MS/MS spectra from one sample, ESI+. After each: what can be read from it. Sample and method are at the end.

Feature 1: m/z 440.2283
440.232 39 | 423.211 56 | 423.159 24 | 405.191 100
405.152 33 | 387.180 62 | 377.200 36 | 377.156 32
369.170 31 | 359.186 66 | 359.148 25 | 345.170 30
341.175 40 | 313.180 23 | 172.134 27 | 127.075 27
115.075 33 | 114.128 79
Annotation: Assigned ions: 405.191 C22H29O7+, 387.180 C22H27O6+, 359.186 C21H27O5+. Ion formula C22H34NO8+; adduct and structure open. Observed at 410 s.

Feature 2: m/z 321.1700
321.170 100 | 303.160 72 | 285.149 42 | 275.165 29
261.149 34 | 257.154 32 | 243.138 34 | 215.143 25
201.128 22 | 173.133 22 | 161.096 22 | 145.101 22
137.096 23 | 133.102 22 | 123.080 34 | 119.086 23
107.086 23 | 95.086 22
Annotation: Fragments: 303.160 C18H23O4+, 285.149 C18H21O3+. Ion formula C18H25O5+; adduct and structure open. Observed at 412 s.

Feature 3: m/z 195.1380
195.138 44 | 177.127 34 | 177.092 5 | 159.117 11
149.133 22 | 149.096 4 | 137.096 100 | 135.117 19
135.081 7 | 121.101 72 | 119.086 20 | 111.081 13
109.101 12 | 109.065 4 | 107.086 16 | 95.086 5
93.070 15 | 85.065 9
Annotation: Peaks explained: 177.127 C12H17O+, 137.096 C9H13O+, 121.101 C9H13+. Ion formula C12H19O2+; adduct and structure open. Observed at 413 s.

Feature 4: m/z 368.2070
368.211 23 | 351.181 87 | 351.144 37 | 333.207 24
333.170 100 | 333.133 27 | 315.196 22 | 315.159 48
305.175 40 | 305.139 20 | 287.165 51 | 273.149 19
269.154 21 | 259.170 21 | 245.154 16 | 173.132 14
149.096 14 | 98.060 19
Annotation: Likely formula C19H26O6 ([M+NH4]+, ion C19H30NO6+). Observed at 413 s.

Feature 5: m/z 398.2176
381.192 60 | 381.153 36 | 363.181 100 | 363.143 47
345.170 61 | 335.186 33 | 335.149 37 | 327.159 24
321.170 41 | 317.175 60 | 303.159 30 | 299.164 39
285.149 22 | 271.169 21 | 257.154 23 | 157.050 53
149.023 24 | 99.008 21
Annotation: Peaks explained: 381.192 C20H29O7+, 363.181 C20H27O6+, 345.170 C20H25O5+. Likely formula C20H28O7 ([M+NH4]+, ion C20H32NO7+). Observed at 415 s.

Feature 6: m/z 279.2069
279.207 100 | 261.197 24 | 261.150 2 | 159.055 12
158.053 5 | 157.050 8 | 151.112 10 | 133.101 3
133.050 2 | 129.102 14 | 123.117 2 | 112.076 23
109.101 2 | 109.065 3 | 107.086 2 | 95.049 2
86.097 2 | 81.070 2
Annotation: Assigned ions: 261.197 C16H25N2O+, 151.112 C10H15O+, 129.102 C6H13N2O+, 112.076 C6H10NO+. Best formula C16H26N2O2 as [M+H]+; not identified further. Observed at 416 s.

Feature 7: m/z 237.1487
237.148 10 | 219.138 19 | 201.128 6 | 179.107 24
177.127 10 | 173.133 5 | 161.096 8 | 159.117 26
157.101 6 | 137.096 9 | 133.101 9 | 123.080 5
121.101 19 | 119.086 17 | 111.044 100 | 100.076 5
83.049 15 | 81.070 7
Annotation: Fragment formulas: 179.107 C11H15O2+, 159.117 C12H15+, 111.044 C6H7O2+. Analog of 7-methylidene-10-oxo-4-propan-2-ylundec-5-enoic acid (C=C(C=CC(CCC(=O)O)C(C)C)CCC(C)=O); mass difference -16.0313, -CH4. (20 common, 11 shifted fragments) Formula C14H20O3, [M+H]+. The link is tentative. Observed at 417 s.

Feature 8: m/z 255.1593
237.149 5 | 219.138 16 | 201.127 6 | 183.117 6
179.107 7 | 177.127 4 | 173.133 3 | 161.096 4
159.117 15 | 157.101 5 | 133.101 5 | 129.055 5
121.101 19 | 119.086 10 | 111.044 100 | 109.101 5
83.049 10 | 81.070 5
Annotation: Likely formula C14H22O4 ([M+H]+, ion C14H23O4+). Observed at 418 s.

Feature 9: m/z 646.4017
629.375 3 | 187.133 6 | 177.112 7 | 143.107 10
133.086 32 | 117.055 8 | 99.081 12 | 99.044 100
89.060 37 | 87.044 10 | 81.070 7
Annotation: Likely formula C29H56O14 ([M+NH4]+, ion C29H60NO14+). Class: Carboxylic acids and derivatives. Observed at 419 s.
Chance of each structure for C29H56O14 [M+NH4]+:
- C#CCOCCOCCOCCOCCOCCOCCOCCOCCOCCOCCOCCOCCOCCO 21%
- none of these 79%

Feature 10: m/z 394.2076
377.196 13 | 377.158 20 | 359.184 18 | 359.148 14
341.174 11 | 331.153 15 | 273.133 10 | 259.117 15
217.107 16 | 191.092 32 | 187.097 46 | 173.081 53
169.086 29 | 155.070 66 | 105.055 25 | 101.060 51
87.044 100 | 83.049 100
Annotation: Likely formula C17H28O9 ([M+NH4]+, ion C17H32NO9+). Class: Carboxylic acids and derivatives. Observed at 419 s.

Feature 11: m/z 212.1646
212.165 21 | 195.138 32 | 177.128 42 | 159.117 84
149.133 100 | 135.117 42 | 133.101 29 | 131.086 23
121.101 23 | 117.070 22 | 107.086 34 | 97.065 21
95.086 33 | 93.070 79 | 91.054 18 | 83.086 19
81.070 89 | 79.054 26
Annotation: Assigned ions: 159.117 C12H15+, 149.133 C11H17+, 93.070 C7H9+, 81.070 C6H9+. Ion formula C12H22NO2+; adduct and structure open. Observed at 419 s.

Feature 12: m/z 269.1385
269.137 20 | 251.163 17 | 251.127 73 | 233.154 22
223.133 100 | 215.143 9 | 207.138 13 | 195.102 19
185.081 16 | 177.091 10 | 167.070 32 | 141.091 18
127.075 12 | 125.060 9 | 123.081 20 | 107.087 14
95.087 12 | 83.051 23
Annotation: Likely formula C14H20O5 ([M+H]+, ion C14H21O5+). Observed at 421 s.

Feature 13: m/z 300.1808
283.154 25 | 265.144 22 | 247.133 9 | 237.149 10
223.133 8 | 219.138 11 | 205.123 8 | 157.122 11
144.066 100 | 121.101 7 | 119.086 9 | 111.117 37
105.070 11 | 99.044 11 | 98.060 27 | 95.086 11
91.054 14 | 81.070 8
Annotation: Fragment formulas: 283.154 C15H23O5+, 144.066 C6H10NO3+, 111.117 C8H15+, 98.060 C5H8NO+. Ion formula C15H26NO5+; adduct and structure open. Class: Carboxylic acids and derivatives. Observed at 422 s.

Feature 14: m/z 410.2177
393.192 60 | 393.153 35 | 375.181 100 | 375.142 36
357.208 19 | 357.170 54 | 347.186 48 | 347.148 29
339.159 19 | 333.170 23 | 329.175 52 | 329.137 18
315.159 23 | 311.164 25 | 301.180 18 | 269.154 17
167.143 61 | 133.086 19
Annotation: Likely formula C21H28O7 ([M+NH4]+, ion C21H32NO7+). Observed at 422 s.

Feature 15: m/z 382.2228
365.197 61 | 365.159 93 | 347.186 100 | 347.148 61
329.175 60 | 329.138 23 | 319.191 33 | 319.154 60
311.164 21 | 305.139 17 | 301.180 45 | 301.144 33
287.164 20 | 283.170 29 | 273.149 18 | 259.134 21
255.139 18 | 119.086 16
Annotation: Likely formula C20H28O6 ([M+NH4]+, ion C20H32NO6+). Observed at 422 s.

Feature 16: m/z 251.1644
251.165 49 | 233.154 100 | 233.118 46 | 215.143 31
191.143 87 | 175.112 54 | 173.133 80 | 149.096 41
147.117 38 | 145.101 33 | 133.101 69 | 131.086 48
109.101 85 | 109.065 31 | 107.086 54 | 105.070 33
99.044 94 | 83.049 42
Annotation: Ion formula C15H23O3+; adduct and structure open. Observed at 424 s.

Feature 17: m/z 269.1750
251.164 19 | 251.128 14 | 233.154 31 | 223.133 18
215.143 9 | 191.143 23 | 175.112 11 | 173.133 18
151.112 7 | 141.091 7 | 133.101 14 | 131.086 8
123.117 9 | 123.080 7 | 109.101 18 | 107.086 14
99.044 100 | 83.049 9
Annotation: Fragment formulas: 233.154 C15H21O2+, 99.044 C5H7O2+. Ion formula C15H25O4+; adduct and structure open. Observed at 424 s.

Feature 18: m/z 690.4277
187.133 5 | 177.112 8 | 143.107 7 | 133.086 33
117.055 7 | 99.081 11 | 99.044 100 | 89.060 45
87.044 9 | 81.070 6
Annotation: Likely formula C31H60O15 ([M+NH4]+, ion C31H64NO15+). Class: Organooxygen compounds. Observed at 425 s.
Chance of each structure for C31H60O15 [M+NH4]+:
- C#CCOCCOCCOCCOCCOCCOCCOCCOCCOCCOCCOCCOCCOCCOCCO 19%
- C=CC(=O)OCCOCCOCCOCCOCCOCCOCCOCCOCCOCCOCCOCCOCCOCC 6%
- none of these 75%

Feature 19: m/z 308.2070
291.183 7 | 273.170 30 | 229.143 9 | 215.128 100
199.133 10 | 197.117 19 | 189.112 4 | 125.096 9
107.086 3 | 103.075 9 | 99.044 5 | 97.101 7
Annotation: Likely formula C14H26O6 ([M+NH4]+, ion C14H30NO6+). Class: Hydroxy acids and derivatives. Observed at 426 s.
Chance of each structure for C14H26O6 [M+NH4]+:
- COCCOCCOC(=O)CCCCCCCC(=O)O (in silico) 13%
- none of these 87%

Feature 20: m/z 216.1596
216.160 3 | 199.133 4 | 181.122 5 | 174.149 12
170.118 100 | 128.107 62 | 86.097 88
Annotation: [M+H]+ of C11H21NO3: Ethyl 3-(N-butylacetamido)propionate, CCCCN(CCC(=O)OCC)C(C)=O. Class: Carboxylic acids and derivatives. Observed at 426 s.
Chance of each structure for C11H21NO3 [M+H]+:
- Ethyl 3-(N-butylacetamido)propionate, CCCCN(CCC(=O)OCC)C(C)=O 96%
- none of these 4%

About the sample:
Source given for the study: environmental samples
Mass spectrometer: Q Exactive
Study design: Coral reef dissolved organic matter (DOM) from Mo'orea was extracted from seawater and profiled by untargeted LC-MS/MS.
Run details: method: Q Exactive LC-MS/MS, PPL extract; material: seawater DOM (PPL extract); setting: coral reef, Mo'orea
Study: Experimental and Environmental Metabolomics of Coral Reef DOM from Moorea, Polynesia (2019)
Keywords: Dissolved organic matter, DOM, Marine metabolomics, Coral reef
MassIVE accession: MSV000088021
